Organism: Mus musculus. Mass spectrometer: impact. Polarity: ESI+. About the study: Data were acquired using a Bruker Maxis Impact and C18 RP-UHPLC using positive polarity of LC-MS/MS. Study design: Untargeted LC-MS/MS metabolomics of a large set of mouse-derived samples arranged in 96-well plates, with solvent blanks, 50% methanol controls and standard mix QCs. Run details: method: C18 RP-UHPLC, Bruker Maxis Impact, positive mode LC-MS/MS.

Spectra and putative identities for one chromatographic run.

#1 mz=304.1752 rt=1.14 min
125.0588 | 100 "C7H9O2+ (loss of C7H17NO4)"; 85.0278 | 58 "C4H5O2+"; 304.1750 | 43 "precursor";
143.0698 | 36 "C7H11O3+ (loss of C7H15NO3)"; 115.0747 | 27 "C6H11O2+ (loss of C8H15NO4)"; 144.1011 | 23 "C7H14NO2+ (loss of C7H12O4)";
97.0639 | 22 "C6H9O+"; 227.0914 | 21 "C11H15O5+ (loss of C3H11NO)"; 245.1005 | 11 "C11H17O6+ (loss of C3H9N)";
69.0699 | 6 "C5H9+"; 126.0617 | 5; 161.0800 | 4 "C7H13O4+ (loss of C7H13NO2)";
199.0927 | 4; 144.0717 | 3; 228.0952 | 2;
86.0322 | 2
Interpretation: Fragments are those of a acylcarnitine. Mass fits CAR 7:1;O2, C14H25NO6, as [M+H]+.

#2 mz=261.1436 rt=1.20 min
84.0439 | 100 "C4H6NO+ (loss of C7H15NO4)"; 86.0962 | 58 "C5H12N+ (loss of C6H9NO5)"; 142.0503 | 38;
198.1133 | 29; 130.0483 | 23 "C5H8NO3+ (loss of C6H13NO2)"; 132.1013 | 18 "C6H14NO2+ (loss of C5H7NO3)";
169.0868 | 14; 170.1172 | 14 "C9H16NO2+ (loss of C2H5NO3)"; 244.1189 | 11;
114.0533 | 10; 152.1041 | 9; 156.0637 | 7;
87.1005 | 7; 172.9514 | 6; 102.0551 | 5
Interpretation: [M+H]+, C11H20N2O5, CC(C)CC(NC(=O)CCC(N)C(=O)O)C(=O)O, gamma-Glutamylleucine [level 2] A positional isomer or stereoisomer could give the same spectrum. (Organic acids and derivatives / Carboxylic acids and derivatives)

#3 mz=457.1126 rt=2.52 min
243.0876 | 100; 359.1339 | 75 "C17H19N4O5+ (loss of H3PO4)"; 439.1006 | 55 "C17H20N4O8P+ (loss of H2O)";
244.0898 | 18; 136.0630 | 18; 341.1235 | 17 "C15H22N2O5P+ (loss of C2N2O4)";
414.1061 | 16; 360.1372 | 13; 396.0908 | 13;
421.0922 | 12; 172.0858 | 11; 216.0776 | 10;
377.1461 | 8; 440.1027 | 8; 110.0714 | 7;
86.0957 | 5
Interpretation: Tentative: flavin mononucleotide (C17H21N4O9P, [M+H]+), Cc1cc2nc3c(=O)[nH]c(=O)nc-3n(CC(O)C(O)C(O)COP(=O)(O)O)c2cc1C, or a close isomer. (Nucleosides, nucleotides, and analogues > Flavin nucleotides)

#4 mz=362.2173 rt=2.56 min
362.2177 | 100 "precursor"; 165.0904 | 78 "C10H13O2+ (loss of C7H19NO5)"; 239.1265 | 71;
137.0953 | 68 "C9H13O+"; 85.0279 | 54 "C4H5O2+"; 95.0846 | 50 "C7H11+";
139.0748 | 25 "C8H11O2+"; 144.1018 | 20 "C7H14NO2+"; 155.1054 | 19 "C9H15O2+";
109.0994 | 18; 183.1000 | 16 "C10H15O3+ (loss of C7H17NO4)"; 166.0922 | 9;
201.1100 | 9 "C10H17O4+ (loss of C7H15NO3)"; 240.1290 | 8; 147.0794 | 7 "C10H11O+";
138.0989 | 7; 229.1062 | 7 "C11H17O5+ (loss of C6H15NO2)"; 267.1226 | 6 "C14H19O5+ (loss of C3H13NO2)";
123.0773 | 6; 127.0753 | 5 "C7H11O2+"; 288.1758 | 5;
141.0894 | 5 "C8H13O2+"
Interpretation: Lipid CAR 10:1;O3 (C17H31NO7, [M+H]+); chains and positions are not fixed.

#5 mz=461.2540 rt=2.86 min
461.2545 | 100 "precursor"; 271.1764 | 41; 175.1182 | 32 "C6H15N4O2+";
86.0958 | 29 "C5H12N+"; 156.1109 | 16; 158.0904 | 16;
146.0618 | 13 "C6H12NOS+"; 129.1013 | 11 "C6H13N2O+"; 116.0725 | 10;
104.0509 | 7; 136.0696 | 7; 272.1786 | 6;
112.0849 | 6; 110.0705 | 5 "C5H8N3+"; 176.1231 | 5;
217.1384 | 5 "C7H17N6O2+"; 253.1637 | 5 "C12H21N4O2+"; 370.1997 | 5 "C17H30N4O3S+•"
Interpretation: Ion C19H37N6O5S+, likely [M+H]+ of C19H36N6O5S; structure open. Class: Polypeptides.

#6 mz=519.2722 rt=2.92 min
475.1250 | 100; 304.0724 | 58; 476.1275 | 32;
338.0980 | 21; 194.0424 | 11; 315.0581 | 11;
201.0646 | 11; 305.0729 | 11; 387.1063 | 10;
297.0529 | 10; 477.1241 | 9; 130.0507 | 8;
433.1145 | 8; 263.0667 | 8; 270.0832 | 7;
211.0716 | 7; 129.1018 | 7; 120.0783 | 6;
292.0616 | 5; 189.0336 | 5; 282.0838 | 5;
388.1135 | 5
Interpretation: No confident match or formula.

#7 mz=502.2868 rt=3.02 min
242.1493 | 100 "C11H20N3O3+"; 86.0959 | 78 "C5H12N+"; 261.1442 | 76 "C11H21N2O5+";
148.0594 | 33 "C5H10NO4+"; 243.1515 | 26; 199.1803 | 25 "C11H23N2O+";
129.0656 | 17 "C5H9N2O2+"; 197.1260 | 14 "C8H15N5O+•"; 214.1538 | 12 "C10H20N3O2+";
262.1453 | 11; 171.1110 | 7 "C8H15N2O2+"; 155.0816 | 7 "C7H11N2O2+";
227.1733 | 7 "C12H23N2O2+"; 328.2450 | 6; 143.1133 | 6;
355.2333 | 5; 127.0856 | 5 "C6H11N2O+"; 356.2350 | 5;
374.2271 | 5 "C17H32N3O6+ (loss of C5H8N2O2)"; 87.0992 | 5; 129.1020 | 5 "C6H13N2O+";
263.1548 | 4
Interpretation: Ion C22H40N5O8+, likely [M+H]+ of C22H39N5O8; structure open. Class: Polypeptides.

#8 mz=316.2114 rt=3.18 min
81.0695 | 100 "C6H9+"; 99.0792 | 83 "C6H11O+"; 316.2100 | 64 "precursor";
144.0998 | 17; 100.0838 | 10; 149.0589 | 10 "C9H9O2+ (loss of C7H21NO3)";
257.1360 | 7 "C13H21O5+ (loss of C3H9N)"; 105.0330 | 7 "C7H5O+"; 159.0659 | 6;
82.0713 | 6; 109.1008 | 6 "C8H13+"
Interpretation: Composition C16H30NO5+; not identified further.

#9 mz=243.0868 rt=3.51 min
198.0652 | 100 "C11H8N3O+ (loss of CH3NO)"; 172.0857 | 86 "C10H10N3+ (loss of C2HNO2)"; 216.0759 | 71 "C11H10N3O2+ (loss of HCN)";
243.0862 | 52 "precursor"; 145.0736 | 32; 170.0704 | 32 "C10H8N3+ (loss of C2H3NO2)";
130.0641 | 16 "C9H8N+ (loss of C3H3N3O2)"; 200.0829 | 12; 173.0894 | 11;
199.0709 | 8; 103.0529 | 7 "C8H7+ (loss of C4H4N4O2)"; 118.0642 | 6 "C8H8N+ (loss of C4H3N3O2)";
217.0804 | 5; 190.0956 | 5; 116.0502 | 4;
157.0622 | 4; 197.0816 | 4 "C11H9N4+ (loss of CH2O2)"; 171.0704 | 4;
201.0830 | 3; 91.0559 | 2; 104.0480 | 2;
182.0676 | 2
Interpretation: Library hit: lumichrome; C12H10N4O2; [M+H]+; Cc1cc2nc3[nH]c(=O)[nH]c(=O)c3nc2cc1C. Belongs to Pteridines and derivatives.

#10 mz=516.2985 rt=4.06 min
126.0208 | 100 "C2H8NO3S+"; 337.2525 | 47; 462.2668 | 33 "C26H40NO4S+ (loss of 3 H2O)";
159.1164 | 25 "C12H15+"; 355.2619 | 25 "C24H35O2+ (loss of C2H11NO5S)"; 480.2769 | 20 "C26H42NO5S+ (loss of 2 H2O)";
319.2426 | 19 "C21H35S+ (loss of C5H11NO7)"; 161.1309 | 19 "C12H17+"; 147.1150 | 14;
338.2545 | 14; 208.0632 | 12 "C7H14NO4S+"; 199.1467 | 12 "C15H19+";
175.1473 | 11 "C13H19+"; 463.2704 | 10; 213.1631 | 10 "C16H21+";
173.1329 | 9; 356.2686 | 9; 309.2560 | 9 "C23H33+";
177.1268 | 7 "C12H17O+"; 185.1312 | 6 "C14H17+"; 163.1125 | 6;
295.2437 | 6 "C19H35S+"
Interpretation: Ion C26H46NO7S+, likely [M+H]+ of C26H45NO7S; structure open. Class: Steroids and steroid derivatives.
Possible structures for C26H45NO7S [M+H]+ (probability): taurohyocholic acid, CC(CCC(=O)NCCS(=O)(=O)O)C1CCC2C3C(O)C(O)C4CC(O)CCC4(C)C3CCC12C 30% | CC(CCC(=O)NCCS(=O)(=O)O)C1CCC2C3(O)CCC4CC(O)CCC4(C)C3CC(O)C12C 5% | CC(CCC(=O)NCCS(=O)(=O)O)C1CCC2C3CC(O)C4CC(O)CCC4(C)C3CC(O)C12C 3% | other 62%

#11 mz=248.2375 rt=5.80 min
248.2355 | 100 "precursor"; 107.0716 | 20 "C7H9N+•"; 120.0810 | 12 "C8H10N+ (loss of C9H20)";
149.0119 | 8; 135.0795 | 7; 121.0830 | 5
Interpretation: Composition C17H30N+; not identified further.

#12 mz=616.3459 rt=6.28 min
313.2735 | 100 "C19H37O3+"; 188.0907 | 40 "C8H14NO4+"; 532.3040 | 31;
314.2770 | 20; 152.0699 | 16 "C8H10NO2+"; 514.2935 | 13;
533.3070 | 12; 122.0584 | 11 "C7H8NO+"; 206.1026 | 8;
294.0740 | 8; 140.0691 | 7 "C7H10NO2+"; 580.3244 | 6 "C27H51NO10P+ (loss of 2 H2O)";
220.0370 | 6; 170.0801 | 6 "C8H12NO3+"; 562.3121 | 5 "C27H49NO9P+ (loss of 3 H2O)";
189.0949 | 3; 134.0601 | 3; 515.2919 | 3;
616.3488 | 3 "precursor"; 276.0607 | 2; 563.3167 | 2;
106.0635 | 2
Interpretation: Ion C27H55NO12P+, likely [M+H]+ of C27H54NO12P; structure open. Class: Glycerophospholipids.
Possible structures for C27H54NO12P [M+H]+ (probability): CCCCCCCCCCCCCCCC(=O)OCC(O)COP(=O)(O)OCCNCC1(O)OCC(O)C(O)C1O 41% | CCCCCCCCCCCCCCCC(=O)OC(CO)COP(=O)(O)OCCNCC1(O)OCC(O)C(O)C1O 13% | other 46%

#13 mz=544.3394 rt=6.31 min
184.0727 | 100 "C5H15NO4P+"; 544.3400 | 24 "precursor"; 104.1062 | 20 "C5H14NO+";
185.0747 | 7; 124.9976 | 7; 258.1069 | 4;
526.3305 | 4; 86.0949 | 3
Interpretation: Level 3: LPC 20:4 | C28H50NO7P | [M+H]+.

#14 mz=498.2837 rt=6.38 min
313.2737 | 100 "C19H37O3+ (loss of C3H8NO6P)"; 314.2759 | 24; 184.0712 | 23 "C9H12O4+•";
155.0079 | 15; 173.0166 | 13; 326.2696 | 12;
98.9837 | 9 "H4O4P+"; 239.2357 | 6 "C16H31O+"; 88.0399 | 5;
106.0512 | 4; 393.2407 | 4; 280.2579 | 4;
315.2788 | 4; 327.2788 | 3
Interpretation: Composition C22H45NO9P+; not identified further. Class: Glycerophospholipids.

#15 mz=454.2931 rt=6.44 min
313.2732 | 100 "C19H37O3+ (loss of C2H8NO4P)"; 314.2769 | 22; 282.2792 | 17 "C18H36NO+ (loss of C3H9O6P)";
155.0096 | 4 "C3H8O5P+"; 283.2813 | 3; 239.2342 | 3;
98.9833 | 2
Interpretation: Fragments are those of a lysophosphatidylethanolamine. Mass fits LPE 16:0, C21H44NO7P, as [M+H]+.

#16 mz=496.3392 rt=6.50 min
184.0716 | 100 "C5H15NO4P+"; 104.1060 | 24 "C5H14NO+"; 496.3391 | 23 "precursor";
478.3308 | 8; 313.2777 | 6; 124.9990 | 5 "C2H6O4P+"
Interpretation: Level 3: LPC 16:0 | C24H50NO7P | [M+H]+. Branching and the place of the chain on the backbone are not determined.

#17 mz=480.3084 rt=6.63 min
339.2891 | 100 "C21H39O3+ (loss of C2H8NO4P)"; 340.2927 | 26; 308.2945 | 21 "C20H38NO+ (loss of C3H9O6P)";
309.2952 | 7; 155.0096 | 4; 265.2536 | 4;
98.9825 | 3; 81.0701 | 3; 121.0995 | 3;
83.0855 | 2; 341.2992 | 2; 95.0851 | 2;
173.0172 | 2; 135.1153 | 2
Interpretation: lysophosphatidylethanolamine; LPE 18:1; C23H46NO7P; [M+H]+.

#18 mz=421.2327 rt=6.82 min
421.2317 | 100 "precursor"; 321.1429 | 74 "C12H27NaO6P+ (loss of C6H12O)"; 146.9803 | 42 "C2H5NaO4P+";
221.0542 | 32 "C6H15NaO5P+"; 203.0420 | 9; 322.1463 | 9;
419.1813 | 7
Interpretation: Ion C18H39NaO7P+, likely [M+Na]+ of C18H39O7P; structure open. Class: Organic phosphoric acids and derivatives.
Possible structures for C18H39O7P [M+Na]+ (probability): Tri(butoxyethyl)phosphate, CCCCOCCOP(=O)(OCCOCCCC)OCCOCCCC 17% | other 83%

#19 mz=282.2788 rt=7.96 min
135.1163 | 100 "C10H15+ (loss of C8H21NO)"; 83.0849 | 96 "C6H11+ (loss of C12H25NO)"; 121.1003 | 89 "C9H13+ (loss of C9H23NO)";
97.0999 | 89 "C7H13+ (loss of C11H23NO)"; 95.0849 | 86 "C7H11+ (loss of C11H25NO)"; 100.0749 | 77 "C5H10NO+ (loss of C13H26)";
114.0916 | 72 "C6H12NO+ (loss of C12H24)"; 107.0848 | 71 "C8H11+ (loss of C10H25NO)"; 240.2679 | 68 "C16H34N+ (loss of C2H2O)";
149.1319 | 64 "C11H17+ (loss of C7H19NO)"; 97.0642 | 64; 282.2798 | 59 "precursor";
93.0692 | 57 "C7H9+ (loss of C11H27NO)"; 109.1003 | 52 "C8H13+ (loss of C10H23NO)"; 69.0698 | 52 "C5H9+";
111.0794 | 46; 139.1108 | 42 "C9H15O+ (loss of C9H21N)"; 125.0950 | 41 "C8H13O+ (loss of C10H23N)";
128.1066 | 39 "C7H14NO+ (loss of C11H22)"; 142.1208 | 38; 265.2521 | 38 "C18H33O+ (loss of NH3)";
247.2409 | 36 "C18H31+ (loss of H2O + NH3)"
Interpretation: Level 3: C18H35NO | [M+H]+ | FA 18:1 amide or isomer. Compound class: fatty acid amide.

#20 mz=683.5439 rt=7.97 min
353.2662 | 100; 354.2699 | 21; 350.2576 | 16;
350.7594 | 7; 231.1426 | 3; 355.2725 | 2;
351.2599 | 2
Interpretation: Composition C38H76NaO8+; not identified further.

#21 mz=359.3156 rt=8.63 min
95.0849 | 100 "C7H11+"; 109.1000 | 84 "C8H13+"; 341.3050 | 61 "C21H41O3+ (loss of H2O)";
123.1149 | 44; 267.2699 | 38; 85.1015 | 34 "C6H13+";
285.2763 | 26 "C18H37O2+ (loss of C3H6O2)"; 97.1001 | 19 "C7H13+"; 137.1323 | 18 "C10H17+";
81.0703 | 17 "C6H9+"; 111.1155 | 11 "C8H15+"; 151.1472 | 11 "C11H19+";
67.0550 | 11; 249.2580 | 10; 71.0860 | 10 "C5H11+";
342.3145 | 10; 149.1329 | 8; 83.0852 | 7 "C6H11+";
96.0905 | 6; 93.0691 | 6; 135.1149 | 6;
69.0710 | 6
Interpretation: Tentative: MG 18:0 (C21H42O4, [M+H]+). Belongs to monoacylglycerol.

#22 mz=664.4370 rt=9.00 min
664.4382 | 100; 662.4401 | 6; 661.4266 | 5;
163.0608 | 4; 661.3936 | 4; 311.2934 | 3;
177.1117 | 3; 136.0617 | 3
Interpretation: No confident match or formula.

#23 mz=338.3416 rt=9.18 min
338.3415 | 100 "precursor"; 135.1156 | 76 "C10H15+"; 97.1003 | 63 "C7H13+";
83.0854 | 57 "C6H11+"; 114.0905 | 55 "C6H12NO+"; 121.1004 | 54 "C9H13+";
149.1315 | 51 "C11H17+ (loss of C11H27NO)"; 303.3045 | 45 "C22H39+ (loss of H2O + NH3)"; 95.0847 | 45 "C7H11+";
109.1009 | 41 "C8H13+"; 100.0753 | 40 "C5H10NO+"; 321.3152 | 39 "C22H41O+ (loss of NH3)";
107.0844 | 37 "C8H11+"; 111.0798 | 36 "C7H11O+"; 163.1471 | 35 "C12H19+ (loss of C10H25NO)";
128.1056 | 33 "C7H14NO+"; 111.1159 | 31 "C8H15+"; 125.0948 | 30 "C8H13O+";
139.1110 | 29 "C9H15O+ (loss of C13H29N)"; 153.1267 | 28 "C10H17O+ (loss of C12H27N)"; 97.0647 | 27 "C6H9O+";
142.1218 | 25 "C8H16NO+ (loss of C14H28)"
Interpretation: Composition C22H44NO+; not identified further. Class: Fatty Acyls.

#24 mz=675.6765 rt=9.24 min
338.3416 | 100 "C22H44NO+"; 339.3449 | 25; 321.3148 | 25 "C22H41O+";
303.3046 | 14 "C22H39+"; 322.3179 | 6; 135.1156 | 6 "C10H15+";
97.1001 | 6 "C7H13+"; 149.1316 | 5 "C11H17+"; 111.1159 | 5 "C8H15+";
142.1220 | 5 "C8H16NO+"; 128.1061 | 5 "C7H14NO+"; 114.0904 | 4 "C6H12NO+";
212.1996 | 4; 109.1004 | 3; 83.0851 | 3;
304.3054 | 3; 163.1480 | 3; 198.1839 | 3;
156.1376 | 3; 184.1693 | 3; 170.1536 | 3;
226.2153 | 3
Interpretation: Composition C44H87N2O2+; not identified further. Class: Fatty Acyls.

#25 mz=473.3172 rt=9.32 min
361.1915 | 100 "C21H30O3P+ (loss of C8H16)"; 305.1295 | 59 "C17H22O3P+ (loss of C12H24)"; 362.1959 | 27;
249.0669 | 25 "C13H14O3P+"; 417.2542 | 21 "C25H38O3P+ (loss of C4H8)"; 306.1324 | 11;
418.2576 | 8; 250.0704 | 3; 473.3210 | 3
Interpretation: Ion C29H46O3P+, likely [M+H]+ of C29H45O3P; structure open. Class: Benzene and substituted derivatives.
Possible structures for C29H45O3P [M+H]+ (probability): CC(C)(C)c1ccc(OP(C)(=O)Oc2ccc(C(C)(C)C)cc2C(C)(C)C)c(C(C)(C)C)c1 25% | bis(2,4-ditert-butylphenyl) methyl phosphite, COP(Oc1ccc(C(C)(C)C)cc1C(C)(C)C)Oc1ccc(C(C)(C)C)cc1C(C)(C)C 14% | Cc1cc(C(C)(C)C)c(OP(O)Oc2ccc(C(C)(C)C)cc2C(C)(C)C)c(C(C)(C)C)c1 11% | other 50%

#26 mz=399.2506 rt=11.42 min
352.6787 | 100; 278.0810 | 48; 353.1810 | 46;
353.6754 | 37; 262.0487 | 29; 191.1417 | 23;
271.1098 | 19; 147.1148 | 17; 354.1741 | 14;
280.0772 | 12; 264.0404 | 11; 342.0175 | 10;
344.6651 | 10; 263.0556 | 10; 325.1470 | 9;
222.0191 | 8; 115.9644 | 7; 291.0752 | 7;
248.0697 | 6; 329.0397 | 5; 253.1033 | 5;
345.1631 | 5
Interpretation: No confident match or formula.

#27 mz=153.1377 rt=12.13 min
153.1378 | 100 "precursor"; 125.1058 | 10 "C7H13N2+ (loss of C2H4)"; 96.0801 | 8 "C6H10N+ (loss of C3H7N)";
111.0901 | 5 "C6H11N2+ (loss of C3H6)"; 98.0838 | 2; 137.1061 | 1 "C8H13N2+ (loss of CH4)";
109.0751 | 1 "C6H9N2+ (loss of C3H8)"; 97.0784 | 1; 112.0967 | 1;
138.1123 | 1; 116.0574 | 1; 151.1228 | 1;
123.0908 | 1 "C7H11N2+ (loss of C2H6)"; 126.1135 | 1; 124.0988 | 1;
79.0549 | 1
Interpretation: Composition C9H17N2+; not identified further. Class: Azepanes.
